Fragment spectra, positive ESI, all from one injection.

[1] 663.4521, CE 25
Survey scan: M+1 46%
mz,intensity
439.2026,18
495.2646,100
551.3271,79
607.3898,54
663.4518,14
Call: C42H63O4P, seen as [M+H]+. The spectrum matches Tris(2,4-di-tert-butylphenyl)phosphate, CC(C)(C)c1ccc(OP(=O)(Oc2ccc(C(C)(C)C)cc2C(C)(C)C)Oc2ccc(C(C)(C)C)cc2C(C)(C)C)c(C(C)(C)C)c1 (MSI level 2). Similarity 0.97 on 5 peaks. Retention time: 0.7 min.
Fragment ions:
439.2026: C26H32O4P+
551.3271: C34H48O4P+ (loss of C8H16)
607.3898: C38H56O4P+ (loss of C4H8)
663.4518: C42H64O4P+ (precursor)

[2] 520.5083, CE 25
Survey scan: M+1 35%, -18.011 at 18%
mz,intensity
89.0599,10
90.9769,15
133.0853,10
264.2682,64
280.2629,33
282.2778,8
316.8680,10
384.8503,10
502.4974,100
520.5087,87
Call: Head-group and chain ions give ceramide: Cer 18:1;O2/16:0, C34H67NO3, [M+H-H2O]+. Retention time: 0.5 min.
Fragment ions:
264.2682: C18H34N+
280.2629: C18H34NO+
502.4974: C34H64NO+ (loss of H2O)
520.5087: C34H66NO2+ (precursor)

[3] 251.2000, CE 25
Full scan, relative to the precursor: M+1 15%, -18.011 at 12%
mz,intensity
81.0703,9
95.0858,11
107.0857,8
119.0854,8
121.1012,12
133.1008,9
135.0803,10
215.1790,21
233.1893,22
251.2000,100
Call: Composition C16H27O2+; not identified further. Estimated probability 1.00. Retention time: 0.5 min.
Fragment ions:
81.0703: C6H9+ (loss of C10H18O2)
95.0858: C7H11+ (loss of C9H16O2)
107.0857: C8H11+ (loss of C8H16O2)
119.0854: C9H11+ (loss of C7H16O2)
121.1012: C9H13+ (loss of C7H14O2)
133.1008: C10H13+ (loss of C6H14O2)
135.0803: C9H11O+ (loss of C7H16O)
215.1790: C16H23+ (loss of 2 H2O)
233.1893: C16H25O+ (loss of H2O)
251.2000: C16H27O2+ (precursor)

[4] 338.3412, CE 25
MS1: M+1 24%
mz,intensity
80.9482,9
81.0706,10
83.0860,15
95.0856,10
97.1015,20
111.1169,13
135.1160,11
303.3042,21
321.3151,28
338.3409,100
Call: Likely formula C22H43NO ([M+H]+, ion C22H44NO+). Likely class: Fatty Acyls. Estimated probability 0.96. Retention time: 0.4 min.
Fragment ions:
81.0706: C6H9+
83.0860: C6H11+
95.0856: C7H11+
97.1015: C7H13+
111.1169: C8H15+
135.1160: C10H15+
303.3042: C22H39+ (loss of H2O + NH3)
321.3151: C22H41O+ (loss of NH3)
338.3409: C22H44NO+ (precursor)

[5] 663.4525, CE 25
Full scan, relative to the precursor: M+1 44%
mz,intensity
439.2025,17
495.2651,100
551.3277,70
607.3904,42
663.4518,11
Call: [M+H]+ of Tris(2,4-di-tert-butylphenyl)phosphate (C42H63O4P); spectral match. CC(C)(C)c1ccc(OP(=O)(Oc2ccc(C(C)(C)C)cc2C(C)(C)C)Oc2ccc(C(C)(C)C)cc2C(C)(C)C)c(C(C)(C)C)c1. Belongs to Organic acids and derivatives / Organic phosphoric acids and derivatives. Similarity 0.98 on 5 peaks. Retention time: 0.6 min.
Fragment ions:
439.2025: C26H32O4P+
495.2651: C30H40O4P+ (loss of C12H24)
551.3277: C34H48O4P+ (loss of C8H16)
607.3904: C38H56O4P+ (loss of C4H8)
663.4518: C42H64O4P+ (precursor)

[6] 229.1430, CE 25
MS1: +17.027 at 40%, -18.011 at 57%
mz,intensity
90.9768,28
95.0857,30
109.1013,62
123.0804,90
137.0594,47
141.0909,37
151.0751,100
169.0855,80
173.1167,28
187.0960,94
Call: Likely formula C12H20O4 ([M+H]+, ion C12H21O4+). Estimated probability 0.92. Retention time: 0.7 min.
Fragment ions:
95.0857: C7H11+ (loss of C5H10O4)
109.1013: C8H13+ (loss of C4H8O4)
123.0804: C8H11O+ (loss of C4H10O3)
141.0909: C8H13O2+ (loss of C4H8O2)
151.0751: C9H11O2+ (loss of C3H10O2)
169.0855: C9H13O3+ (loss of C3H8O)
173.1167: C9H17O3+ (loss of C3H4O)
187.0960: C9H15O4+ (loss of C3H6)

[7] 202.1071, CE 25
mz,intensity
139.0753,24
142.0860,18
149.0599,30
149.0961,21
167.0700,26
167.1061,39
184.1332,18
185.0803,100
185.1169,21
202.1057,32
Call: Composition C9H16NO4+; not identified further. Estimated probability 0.99. Retention time: 0.6 min.
Fragment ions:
139.0753: C8H11O2+ (loss of CH5NO2)
149.0599: C9H9O2+ (loss of 2 H2O + NH3)
167.0700: C9H11O3+ (loss of H2O + NH3)
185.0803: C9H13O4+ (loss of NH3)
202.1057: C9H16NO4+ (precursor)

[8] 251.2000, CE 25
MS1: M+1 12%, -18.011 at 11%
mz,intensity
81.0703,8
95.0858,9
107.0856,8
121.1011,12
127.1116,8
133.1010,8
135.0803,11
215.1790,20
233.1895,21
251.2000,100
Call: Composition C16H27O2+; not identified further. Estimated probability 1.00. Retention time: 0.7 min.
Fragment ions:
81.0703: C6H9+ (loss of C10H18O2)
95.0858: C7H11+ (loss of C9H16O2)
107.0856: C8H11+ (loss of C8H16O2)
121.1011: C9H13+ (loss of C7H14O2)
127.1116: C8H15O+ (loss of C8H12O)
133.1010: C10H13+ (loss of C6H14O2)
135.0803: C9H11O+ (loss of C7H16O)
215.1790: C16H23+ (loss of 2 H2O)
233.1895: C16H25O+ (loss of H2O)
251.2000: C16H27O2+ (precursor)

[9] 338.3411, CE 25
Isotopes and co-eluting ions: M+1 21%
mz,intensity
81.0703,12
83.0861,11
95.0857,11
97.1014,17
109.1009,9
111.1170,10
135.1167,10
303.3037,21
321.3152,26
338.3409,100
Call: Likely formula C22H43NO ([M+H]+, ion C22H44NO+). Likely class: Fatty Acyls. Estimated probability 0.97. Retention time: 0.7 min.
Fragment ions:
81.0703: C6H9+
83.0861: C6H11+
95.0857: C7H11+
97.1014: C7H13+
109.1009: C8H13+
111.1170: C8H15+
135.1167: C10H15+
321.3152: C22H41O+ (loss of NH3)
338.3409: C22H44NO+ (precursor)

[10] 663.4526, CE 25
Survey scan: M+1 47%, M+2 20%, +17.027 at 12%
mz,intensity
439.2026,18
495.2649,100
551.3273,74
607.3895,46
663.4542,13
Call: Level 2: Tris(2,4-di-tert-butylphenyl)phosphate | C42H63O4P | [M+H]+ | CC(C)(C)c1ccc(OP(=O)(Oc2ccc(C(C)(C)C)cc2C(C)(C)C)Oc2ccc(C(C)(C)C)cc2C(C)(C)C)c(C(C)(C)C)c1. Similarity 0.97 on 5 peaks. Retention time: 0.5 min.
Fragment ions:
439.2026: C26H32O4P+
495.2649: C30H40O4P+ (loss of C12H24)
551.3273: C34H48O4P+ (loss of C8H16)
663.4542: C42H64O4P+ (precursor)

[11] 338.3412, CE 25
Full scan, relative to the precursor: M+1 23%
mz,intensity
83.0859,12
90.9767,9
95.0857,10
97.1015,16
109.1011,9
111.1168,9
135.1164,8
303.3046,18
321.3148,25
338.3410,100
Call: Likely formula C22H43NO ([M+H]+, ion C22H44NO+). Likely class: Fatty Acyls. Estimated probability 0.95. Retention time: 0.3 min.
Fragment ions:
83.0859: C6H11+
95.0857: C7H11+
97.1015: C7H13+
109.1011: C8H13+
111.1168: C8H15+
135.1164: C10H15+
303.3046: C22H39+ (loss of H2O + NH3)
321.3148: C22H41O+ (loss of NH3)
338.3410: C22H44NO+ (precursor)

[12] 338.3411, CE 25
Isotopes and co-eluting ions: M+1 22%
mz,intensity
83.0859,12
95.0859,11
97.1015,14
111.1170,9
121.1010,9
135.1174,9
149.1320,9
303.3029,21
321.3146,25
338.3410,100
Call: Likely formula C22H43NO ([M+H]+, ion C22H44NO+). Likely class: Fatty Acyls. Estimated probability 0.96. Retention time: 0.5 min.
Fragment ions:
83.0859: C6H11+
95.0859: C7H11+
97.1015: C7H13+
111.1170: C8H15+
121.1010: C9H13+
135.1174: C10H15+
149.1320: C11H17+ (loss of C11H27NO)
321.3146: C22H41O+ (loss of NH3)
338.3410: C22H44NO+ (precursor)

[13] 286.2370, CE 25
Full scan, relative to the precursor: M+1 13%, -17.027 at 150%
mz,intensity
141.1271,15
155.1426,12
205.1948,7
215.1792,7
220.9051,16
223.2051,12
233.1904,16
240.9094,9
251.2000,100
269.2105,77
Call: Likely formula C16H28O3 ([M+NH4]+, ion C16H32NO3+). Estimated probability 0.84. Retention time: 0.4 min.
Fragment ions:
141.1271: C9H17O+ (loss of C7H15NO2)
155.1426: C10H19O+ (loss of C6H13NO2)
205.1948: C15H25+ (loss of CH7NO3)
215.1792: C16H23+ (loss of H9NO3)
223.2051: C15H27O+ (loss of CH5NO2)
233.1904: C16H25O+ (loss of 2 H2O + NH3)
251.2000: C16H27O2+ (loss of H2O + NH3)
269.2105: C16H29O3+ (loss of NH3)

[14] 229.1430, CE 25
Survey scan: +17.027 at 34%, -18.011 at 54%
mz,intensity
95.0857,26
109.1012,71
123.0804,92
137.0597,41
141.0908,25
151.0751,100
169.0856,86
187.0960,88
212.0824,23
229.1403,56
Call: Likely formula C12H20O4 ([M+H]+, ion C12H21O4+). Estimated probability 0.92. Retention time: 0.5 min.
Fragment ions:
95.0857: C7H11+ (loss of C5H10O4)
109.1012: C8H13+ (loss of C4H8O4)
123.0804: C8H11O+ (loss of C4H10O3)
141.0908: C8H13O2+ (loss of C4H8O2)
151.0751: C9H11O2+ (loss of C3H10O2)
169.0856: C9H13O3+ (loss of C3H8O)
187.0960: C9H15O4+ (loss of C3H6)

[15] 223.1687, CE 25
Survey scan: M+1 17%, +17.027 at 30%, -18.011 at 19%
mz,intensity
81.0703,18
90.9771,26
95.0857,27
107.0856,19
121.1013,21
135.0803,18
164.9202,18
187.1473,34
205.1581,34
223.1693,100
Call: Composition C14H23O2+; not identified further. Estimated probability 0.99. Retention time: 0.4 min.
Fragment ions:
81.0703: C6H9+ (loss of C8H14O2)
95.0857: C7H11+ (loss of C7H12O2)
107.0856: C8H11+ (loss of C6H12O2)
121.1013: C9H13+ (loss of C5H10O2)
135.0803: C9H11O+ (loss of C5H12O)
187.1473: C14H19+ (loss of 2 H2O)
205.1581: C14H21O+ (loss of H2O)
223.1693: C14H23O2+ (precursor)

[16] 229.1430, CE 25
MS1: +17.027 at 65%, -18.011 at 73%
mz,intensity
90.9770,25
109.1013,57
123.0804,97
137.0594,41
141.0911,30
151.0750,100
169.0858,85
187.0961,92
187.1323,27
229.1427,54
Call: Likely formula C12H20O4 ([M+H]+, ion C12H21O4+). Estimated probability 0.91. Retention time: 0.4 min.
Fragment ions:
109.1013: C8H13+ (loss of C4H8O4)
123.0804: C8H11O+ (loss of C4H10O3)
141.0911: C8H13O2+ (loss of C4H8O2)
151.0750: C9H11O2+ (loss of C3H10O2)
169.0858: C9H13O3+ (loss of C3H8O)
187.0961: C9H15O4+ (loss of C3H6)
187.1323: C10H19O3+ (loss of C2H2O)
229.1427: C12H21O4+ (precursor)

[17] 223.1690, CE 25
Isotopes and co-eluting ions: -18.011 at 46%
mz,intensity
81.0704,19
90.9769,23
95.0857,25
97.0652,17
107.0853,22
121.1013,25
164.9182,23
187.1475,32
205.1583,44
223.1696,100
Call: Composition C14H23O2+; not identified further. Estimated probability 0.99. Retention time: 0.5 min.
Fragment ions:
81.0704: C6H9+ (loss of C8H14O2)
95.0857: C7H11+ (loss of C7H12O2)
97.0652: C6H9O+ (loss of C8H14O)
107.0853: C8H11+ (loss of C6H12O2)
121.1013: C9H13+ (loss of C5H10O2)
187.1475: C14H19+ (loss of 2 H2O)
205.1583: C14H21O+ (loss of H2O)
223.1696: C14H23O2+ (precursor)

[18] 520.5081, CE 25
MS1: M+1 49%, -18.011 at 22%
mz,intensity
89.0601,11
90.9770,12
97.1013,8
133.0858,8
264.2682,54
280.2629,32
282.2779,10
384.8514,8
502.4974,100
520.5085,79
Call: Lipid: Cer 18:1;O2/16:0 (C34H67NO3, [M+H-H2O]+). Double-bond positions are not determined. Retention time: 0.7 min.
Fragment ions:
97.1013: C7H13+
264.2682: C18H34N+
280.2629: C18H34NO+
502.4974: C34H64NO+ (loss of H2O)
520.5085: C34H66NO2+ (precursor)

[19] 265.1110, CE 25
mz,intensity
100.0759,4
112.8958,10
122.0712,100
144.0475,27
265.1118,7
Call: Composition C12H17N4OS+; not identified further. Likely class: Diazines. Estimated probability 1.00. Retention time: 1.0 min.
Fragment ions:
100.0759: C5H10NO+ (loss of C7H7N3S)
122.0712: C6H8N3+ (loss of C6H9NOS)
144.0475: C6H10NOS+ (loss of C6H7N3)
265.1118: C12H17N4OS+ (precursor)

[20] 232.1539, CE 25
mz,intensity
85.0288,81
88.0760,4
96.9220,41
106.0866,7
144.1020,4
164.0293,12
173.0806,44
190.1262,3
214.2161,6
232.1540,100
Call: Composition C11H22NO4+; not identified further. Estimated probability 0.99. Retention time: 0.9 min.
Fragment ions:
85.0288: C4H5O2+ (loss of C7H17NO2)
88.0760: C4H10NO+ (loss of C7H12O3)
106.0866: C4H12NO2+ (loss of C7H10O2)
144.1020: C7H14NO2+ (loss of C4H8O2)
173.0806: C8H13O4+ (loss of C3H9N)
232.1540: C11H22NO4+ (precursor)

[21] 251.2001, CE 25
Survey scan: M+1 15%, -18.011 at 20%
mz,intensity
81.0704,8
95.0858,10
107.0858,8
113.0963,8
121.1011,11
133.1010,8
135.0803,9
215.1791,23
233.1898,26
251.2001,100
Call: Composition C16H27O2+; not identified further. Estimated probability 1.00. Retention time: 0.6 min.
Fragment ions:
81.0704: C6H9+ (loss of C10H18O2)
95.0858: C7H11+ (loss of C9H16O2)
107.0858: C8H11+ (loss of C8H16O2)
113.0963: C7H13O+ (loss of C9H14O)
121.1011: C9H13+ (loss of C7H14O2)
133.1010: C10H13+ (loss of C6H14O2)
135.0803: C9H11O+ (loss of C7H16O)
215.1791: C16H23+ (loss of 2 H2O)
233.1898: C16H25O+ (loss of H2O)
251.2001: C16H27O2+ (precursor)

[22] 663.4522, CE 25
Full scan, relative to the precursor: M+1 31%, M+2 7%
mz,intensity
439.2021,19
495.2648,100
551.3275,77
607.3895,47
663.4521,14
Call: [M+H]+ of Tris(2,4-di-tert-butylphenyl)phosphate (C42H63O4P); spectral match. CC(C)(C)c1ccc(OP(=O)(Oc2ccc(C(C)(C)C)cc2C(C)(C)C)Oc2ccc(C(C)(C)C)cc2C(C)(C)C)c(C(C)(C)C)c1. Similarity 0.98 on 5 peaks. Retention time: 0.4 min.
Fragment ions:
495.2648: C30H40O4P+ (loss of C12H24)
551.3275: C34H48O4P+ (loss of C8H16)
663.4521: C42H64O4P+ (precursor)

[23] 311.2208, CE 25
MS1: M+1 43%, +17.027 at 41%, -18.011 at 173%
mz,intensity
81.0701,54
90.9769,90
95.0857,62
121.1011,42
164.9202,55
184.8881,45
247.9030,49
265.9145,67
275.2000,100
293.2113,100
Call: Composition C18H31O4+; not identified further. Estimated probability 0.97. Retention time: 0.4 min.
Fragment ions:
81.0701: C6H9+
95.0857: C7H11+
121.1011: C9H13+ (loss of C9H18O4)
275.2000: C18H27O2+ (loss of 2 H2O)
293.2113: C18H29O3+ (loss of H2O)

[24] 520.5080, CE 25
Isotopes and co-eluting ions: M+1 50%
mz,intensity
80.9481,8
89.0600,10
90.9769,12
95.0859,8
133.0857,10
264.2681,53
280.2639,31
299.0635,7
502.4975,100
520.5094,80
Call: Level 3: Cer 18:1;O2/16:0 | C34H67NO3 | [M+H-H2O]+. Retention time: 0.3 min.
Fragment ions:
95.0859: C7H11+
264.2681: C18H34N+
280.2639: C18H34NO+
502.4975: C34H64NO+ (loss of H2O)
520.5094: C34H66NO2+ (precursor)

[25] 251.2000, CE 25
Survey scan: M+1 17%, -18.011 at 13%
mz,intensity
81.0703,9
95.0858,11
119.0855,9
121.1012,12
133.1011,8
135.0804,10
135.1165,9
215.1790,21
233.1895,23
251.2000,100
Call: Composition C16H27O2+; not identified further. Estimated probability 1.00. Retention time: 0.4 min.
Fragment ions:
81.0703: C6H9+ (loss of C10H18O2)
95.0858: C7H11+ (loss of C9H16O2)
119.0855: C9H11+ (loss of C7H16O2)
121.1012: C9H13+ (loss of C7H14O2)
133.1011: C10H13+ (loss of C6H14O2)
135.0804: C9H11O+ (loss of C7H16O)
135.1165: C10H15+ (loss of C6H12O2)
215.1790: C16H23+ (loss of 2 H2O)
233.1895: C16H25O+ (loss of H2O)
251.2000: C16H27O2+ (precursor)

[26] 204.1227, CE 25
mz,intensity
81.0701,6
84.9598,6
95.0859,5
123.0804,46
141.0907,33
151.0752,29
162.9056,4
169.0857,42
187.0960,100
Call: Composition C9H18NO4+; not identified further. Estimated probability 1.00. Retention time: 0.8 min.
Fragment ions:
81.0701: C6H9+ (loss of C3H9NO4)
95.0859: C7H11+ (loss of C2H7NO4)
123.0804: C8H11O+ (loss of CH7NO3)
141.0907: C8H13O2+ (loss of CH5NO2)
151.0752: C9H11O2+ (loss of 2 H2O + NH3)
169.0857: C9H13O3+ (loss of H2O + NH3)
187.0960: C9H15O4+ (loss of NH3)

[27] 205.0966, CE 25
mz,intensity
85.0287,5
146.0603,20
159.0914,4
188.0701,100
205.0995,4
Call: [M+H]+ of Tryptophan (C11H12N2O2); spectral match. NC(Cc1c[nH]c2ccccc12)C(=O)O The isomer O=C(O)CNCc1c[nH]c2ccccc12 fits about as well. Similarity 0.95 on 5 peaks. Retention time: 0.9 min.
Fragment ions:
146.0603: C9H8NO+ (loss of C2H5NO)
159.0914: C10H11N2+ (loss of CH2O2)
188.0701: C11H10NO2+ (loss of NH3)
205.0995: C11H13N2O2+ (precursor)

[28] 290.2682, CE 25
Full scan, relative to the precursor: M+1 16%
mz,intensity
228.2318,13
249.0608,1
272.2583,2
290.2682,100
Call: Composition C16H36NO3+; not identified further. Estimated probability 0.98. Retention time: 0.9 min.
Fragment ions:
228.2318: C14H30NO+ (loss of C2H6O2)
272.2583: C16H34NO2+ (loss of H2O)
290.2682: C16H36NO3+ (precursor)

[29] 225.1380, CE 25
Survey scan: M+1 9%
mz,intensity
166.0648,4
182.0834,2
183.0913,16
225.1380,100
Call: Likely formula C15H16N2 ([M+H]+, ion C15H17N2+). Estimated probability 0.99. Retention time: 0.9 min.
Fragment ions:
166.0648: C12H8N+ (loss of C3H9N)
183.0913: C12H11N2+ (loss of C3H6)
225.1380: C15H17N2+ (precursor)

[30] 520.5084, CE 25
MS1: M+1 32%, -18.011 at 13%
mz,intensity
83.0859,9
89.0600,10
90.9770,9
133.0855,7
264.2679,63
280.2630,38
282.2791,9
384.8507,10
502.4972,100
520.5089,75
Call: ceramide; Cer 18:1;O2/16:0; C34H67NO3; [M+H-H2O]+. Double-bond positions are not determined. Retention time: 0.6 min.
Fragment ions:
83.0859: C6H11+
264.2679: C18H34N+
280.2630: C18H34NO+
282.2791: C18H36NO+
502.4972: C34H64NO+ (loss of H2O)
520.5089: C34H66NO2+ (precursor)

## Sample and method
Organism: Homo sapiens
MS platform: ABI Sciex 6600 TripleTOF
Genotype: wild type
Material: Cultured cells
Strain: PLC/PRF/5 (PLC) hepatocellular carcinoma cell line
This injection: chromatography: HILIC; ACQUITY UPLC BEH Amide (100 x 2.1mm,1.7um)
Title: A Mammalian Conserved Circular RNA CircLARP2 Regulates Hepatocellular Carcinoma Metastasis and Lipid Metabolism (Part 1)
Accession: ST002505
